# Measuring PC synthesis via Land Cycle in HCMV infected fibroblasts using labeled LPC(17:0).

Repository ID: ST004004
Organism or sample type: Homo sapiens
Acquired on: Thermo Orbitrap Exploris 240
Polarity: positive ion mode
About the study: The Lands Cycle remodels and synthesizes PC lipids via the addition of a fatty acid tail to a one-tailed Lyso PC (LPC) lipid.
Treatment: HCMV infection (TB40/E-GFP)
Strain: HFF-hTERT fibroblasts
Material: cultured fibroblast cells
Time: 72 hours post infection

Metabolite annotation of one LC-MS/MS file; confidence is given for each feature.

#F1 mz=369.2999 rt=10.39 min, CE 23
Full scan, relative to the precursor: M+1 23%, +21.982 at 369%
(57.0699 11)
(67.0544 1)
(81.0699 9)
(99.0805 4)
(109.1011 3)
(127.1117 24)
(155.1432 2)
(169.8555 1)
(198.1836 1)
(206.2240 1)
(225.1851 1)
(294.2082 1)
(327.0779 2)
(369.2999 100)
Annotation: Composition C22H41O4+; not identified further. Class: Fatty Acyls. May be an in-source fragment.
Assigned peaks: 369.2999 precursor; 225.1851 C14H25O2+; 155.1432 C10H19O+; 127.1117 C8H15O+; 109.1011 C8H13+; 99.0805 C6H11O+; 81.0699 C6H9+; 67.0544 C5H7+; 57.0699 C4H9+

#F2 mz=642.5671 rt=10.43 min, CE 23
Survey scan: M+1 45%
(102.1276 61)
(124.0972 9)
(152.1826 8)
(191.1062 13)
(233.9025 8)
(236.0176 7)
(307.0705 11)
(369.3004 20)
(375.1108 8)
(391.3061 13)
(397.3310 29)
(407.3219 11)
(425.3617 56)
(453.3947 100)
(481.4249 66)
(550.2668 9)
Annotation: Composition C38H76NO6+; not identified further. Class: Glycerolipids.
Assigned peaks: 481.4249 C30H57O4+; 453.3947 C28H53O4+; 425.3617 C26H49O4+; 397.3310 C24H45O4+; 391.3061 C21H43O6+; 369.3004 C22H41O4+; 191.1062 C12H15O2+

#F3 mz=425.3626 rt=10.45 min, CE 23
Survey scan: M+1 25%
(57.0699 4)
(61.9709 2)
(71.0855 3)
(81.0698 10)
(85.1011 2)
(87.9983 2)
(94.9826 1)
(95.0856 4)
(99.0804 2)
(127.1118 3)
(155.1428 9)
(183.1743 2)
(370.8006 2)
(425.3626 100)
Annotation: Composition C26H49O4+; not identified further. May be an in-source fragment.
Assigned peaks: 425.3626 precursor; 183.1743 C12H23O+; 155.1428 C10H19O+; 127.1118 C8H15O+; 99.0804 C6H11O+; 95.0856 C7H11+; 85.1011 C6H13+; 81.0698 C6H9+; 71.0855 C5H11+; 57.0699 C4H9+

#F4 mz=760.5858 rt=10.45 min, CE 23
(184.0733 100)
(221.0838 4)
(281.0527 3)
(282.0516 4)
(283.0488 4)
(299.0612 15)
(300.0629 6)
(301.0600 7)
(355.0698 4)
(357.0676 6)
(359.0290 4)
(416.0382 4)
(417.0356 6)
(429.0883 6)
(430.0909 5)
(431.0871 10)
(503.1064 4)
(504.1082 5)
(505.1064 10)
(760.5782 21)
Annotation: C42H83NO8P+; most likely C42H82NO8P as [M+H]+. No structure assigned. Class: Glycerophospholipids.
Assigned peaks: 760.5782 precursor; 184.0733 C5H15NO4P+

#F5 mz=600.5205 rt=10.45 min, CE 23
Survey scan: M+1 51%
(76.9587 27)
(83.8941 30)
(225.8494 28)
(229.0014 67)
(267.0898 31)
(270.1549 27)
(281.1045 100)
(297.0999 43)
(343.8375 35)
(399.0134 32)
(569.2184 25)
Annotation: No confident match or formula.

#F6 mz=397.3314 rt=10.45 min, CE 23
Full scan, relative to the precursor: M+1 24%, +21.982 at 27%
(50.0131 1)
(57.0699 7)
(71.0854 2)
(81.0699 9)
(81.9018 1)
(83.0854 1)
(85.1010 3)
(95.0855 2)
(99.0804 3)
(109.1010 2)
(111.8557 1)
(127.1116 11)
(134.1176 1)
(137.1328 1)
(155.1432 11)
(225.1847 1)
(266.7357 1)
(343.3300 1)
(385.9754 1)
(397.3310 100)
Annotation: Composition C24H45O4+; not identified further. Class: Fatty Acyls. May be an in-source fragment.
Assigned peaks: 397.3310 precursor; 225.1847 C14H25O2+; 155.1432 C10H19O+; 137.1328 C10H17+; 127.1116 C8H15O+; 109.1010 C8H13+; 99.0804 C6H11O+; 95.0855 C7H11+; 85.1010 C6H13+; 83.0854 C6H11+; 81.0699 C6H9+; 71.0854 C5H11+; 57.0699 C4H9+

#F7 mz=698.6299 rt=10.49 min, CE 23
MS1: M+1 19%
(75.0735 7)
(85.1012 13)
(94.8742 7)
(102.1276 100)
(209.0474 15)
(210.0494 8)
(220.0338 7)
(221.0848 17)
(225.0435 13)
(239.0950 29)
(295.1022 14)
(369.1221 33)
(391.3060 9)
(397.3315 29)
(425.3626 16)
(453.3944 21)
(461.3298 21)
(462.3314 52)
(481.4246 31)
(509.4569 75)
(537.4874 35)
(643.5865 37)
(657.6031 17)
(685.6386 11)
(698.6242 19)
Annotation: Composition C42H84NO6+; not identified further. Class: Glycerolipids.
Assigned peaks: 698.6242 precursor; 657.6031 C40H81O6+; 643.5865 C39H79O6+; 537.4874 C34H65O4+; 509.4569 C32H61O4+; 481.4246 C30H57O4+; 453.3944 C28H53O4+; 425.3626 C26H49O4+; 397.3315 C24H45O4+; 391.3060 C21H43O6+; 85.1012 C6H13+

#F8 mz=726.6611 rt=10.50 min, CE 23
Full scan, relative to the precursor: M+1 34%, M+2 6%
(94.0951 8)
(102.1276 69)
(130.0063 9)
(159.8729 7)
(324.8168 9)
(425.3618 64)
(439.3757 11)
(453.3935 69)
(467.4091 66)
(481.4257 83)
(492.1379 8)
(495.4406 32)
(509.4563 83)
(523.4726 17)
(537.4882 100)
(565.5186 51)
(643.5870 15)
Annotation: Composition C44H88NO6+; not identified further. Class: Glycerolipids.
Assigned peaks: 643.5870 C39H79O6+; 565.5186 C36H69O4+; 537.4882 C34H65O4+; 523.4726 C33H63O4+; 509.4563 C32H61O4+; 495.4406 C31H59O4+; 481.4257 C30H57O4+; 467.4091 C29H55O4+; 453.3935 C28H53O4+; 425.3618 C26H49O4+

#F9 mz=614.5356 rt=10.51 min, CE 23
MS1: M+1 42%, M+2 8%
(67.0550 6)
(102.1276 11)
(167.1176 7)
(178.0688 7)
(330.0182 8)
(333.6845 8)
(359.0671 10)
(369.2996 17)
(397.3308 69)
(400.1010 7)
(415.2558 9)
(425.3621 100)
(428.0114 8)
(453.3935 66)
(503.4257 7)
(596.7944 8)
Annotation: C36H72NO6+; most likely C36H68O6 as [M+NH4]+. No structure assigned. Class: Glycerolipids.
Assigned peaks: 453.3935 C28H53O4+; 425.3621 C26H49O4+; 397.3308 C24H45O4+; 369.2996 C22H41O4+; 67.0550 C5H7+

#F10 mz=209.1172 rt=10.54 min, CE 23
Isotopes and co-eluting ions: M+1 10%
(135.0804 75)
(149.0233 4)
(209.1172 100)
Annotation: Composition C12H17O3+; not identified further.
Assigned peaks: 209.1172 precursor; 135.0804 C9H11O+

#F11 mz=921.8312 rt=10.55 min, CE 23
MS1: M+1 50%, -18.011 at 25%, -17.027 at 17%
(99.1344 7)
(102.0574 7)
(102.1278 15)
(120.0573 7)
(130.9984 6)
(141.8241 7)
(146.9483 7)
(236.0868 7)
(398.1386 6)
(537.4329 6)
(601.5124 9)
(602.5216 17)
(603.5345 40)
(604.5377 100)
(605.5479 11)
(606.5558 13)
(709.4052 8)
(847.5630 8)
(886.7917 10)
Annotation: No annotation.

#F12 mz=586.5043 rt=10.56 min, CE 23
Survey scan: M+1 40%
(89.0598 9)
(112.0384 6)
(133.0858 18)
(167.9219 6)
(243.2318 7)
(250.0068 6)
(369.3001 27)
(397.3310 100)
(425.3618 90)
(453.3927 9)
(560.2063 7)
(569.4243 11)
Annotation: Tentative composition C34H68NO6+.
Assigned peaks: 453.3927 C28H53O4+; 425.3618 C26H49O4+; 397.3310 C24H45O4+; 369.3001 C22H41O4+; 243.2318 C15H31O2+

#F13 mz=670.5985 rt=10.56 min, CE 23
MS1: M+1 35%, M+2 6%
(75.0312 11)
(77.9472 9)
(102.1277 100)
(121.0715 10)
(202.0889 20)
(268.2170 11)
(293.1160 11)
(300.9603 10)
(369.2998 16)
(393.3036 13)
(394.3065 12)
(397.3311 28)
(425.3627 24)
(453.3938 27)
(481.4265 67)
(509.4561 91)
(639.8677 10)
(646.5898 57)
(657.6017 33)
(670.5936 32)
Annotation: Composition C40H80NO6+; not identified further. Class: Glycerolipids.
Assigned peaks: 670.5936 precursor; 509.4561 C32H61O4+; 453.3938 C28H53O4+; 425.3627 C26H49O4+; 397.3311 C24H45O4+; 369.2998 C22H41O4+

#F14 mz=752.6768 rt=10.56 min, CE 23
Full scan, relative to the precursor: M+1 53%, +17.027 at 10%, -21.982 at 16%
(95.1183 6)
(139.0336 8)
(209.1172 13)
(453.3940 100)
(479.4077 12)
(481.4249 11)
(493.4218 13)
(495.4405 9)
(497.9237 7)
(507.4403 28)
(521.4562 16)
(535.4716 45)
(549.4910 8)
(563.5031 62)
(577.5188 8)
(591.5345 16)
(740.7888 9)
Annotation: Level 3: TG 43:1 | C46H86O6 | [M+NH4]+.
Assigned peaks: 591.5345 C38H71O4+; 577.5188 C37H69O4+; 563.5031 C36H67O4+; 535.4716 C34H63O4+; 521.4562 C33H61O4+; 507.4403 C32H59O4+; 495.4405 C31H59O4+; 481.4249 C30H57O4+; 453.3940 C28H53O4+; 209.1172 C12H17O3+

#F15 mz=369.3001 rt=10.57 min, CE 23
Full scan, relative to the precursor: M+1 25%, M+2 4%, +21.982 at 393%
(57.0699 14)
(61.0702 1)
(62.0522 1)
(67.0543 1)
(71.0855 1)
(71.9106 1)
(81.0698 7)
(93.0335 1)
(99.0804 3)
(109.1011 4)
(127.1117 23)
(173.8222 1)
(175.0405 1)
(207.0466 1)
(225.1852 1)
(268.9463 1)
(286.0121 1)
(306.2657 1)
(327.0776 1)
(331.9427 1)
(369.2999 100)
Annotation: Composition C22H41O4+; not identified further. Class: Fatty Acyls. May be an in-source fragment.
Assigned peaks: 369.2999 precursor; 225.1852 C14H25O2+; 127.1117 C8H15O+; 109.1011 C8H13+; 99.0804 C6H11O+; 81.0698 C6H9+; 71.0855 C5H11+; 67.0543 C5H7+; 57.0699 C4H9+

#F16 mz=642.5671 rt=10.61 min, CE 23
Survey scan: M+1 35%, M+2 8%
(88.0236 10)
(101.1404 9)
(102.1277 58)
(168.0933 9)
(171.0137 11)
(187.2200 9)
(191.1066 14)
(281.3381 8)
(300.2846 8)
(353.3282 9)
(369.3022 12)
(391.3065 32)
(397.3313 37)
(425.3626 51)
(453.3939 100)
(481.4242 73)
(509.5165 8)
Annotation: Composition C38H76NO6+; not identified further. Class: Glycerolipids.
Assigned peaks: 481.4242 C30H57O4+; 453.3939 C28H53O4+; 425.3626 C26H49O4+; 397.3313 C24H45O4+; 191.1066 C12H15O2+

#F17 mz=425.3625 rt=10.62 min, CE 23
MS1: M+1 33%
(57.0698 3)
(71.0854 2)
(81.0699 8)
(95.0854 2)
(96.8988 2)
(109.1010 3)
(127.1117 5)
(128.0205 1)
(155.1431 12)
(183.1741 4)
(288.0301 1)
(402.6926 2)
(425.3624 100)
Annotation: Composition C26H49O4+; not identified further. May be an in-source fragment.
Assigned peaks: 425.3624 precursor; 183.1741 C12H23O+; 155.1431 C10H19O+; 127.1117 C8H15O+; 109.1010 C8H13+; 95.0854 C7H11+; 81.0699 C6H9+; 71.0854 C5H11+; 57.0698 C4H9+

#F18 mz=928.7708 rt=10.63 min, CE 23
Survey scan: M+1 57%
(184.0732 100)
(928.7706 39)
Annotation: Fragments are those of a phosphatidylcholine. Mass fits PC 46:1, C54H106NO8P, as [M+H]+.
Assigned peaks: 928.7706 precursor; 184.0732 C5H15NO4P+
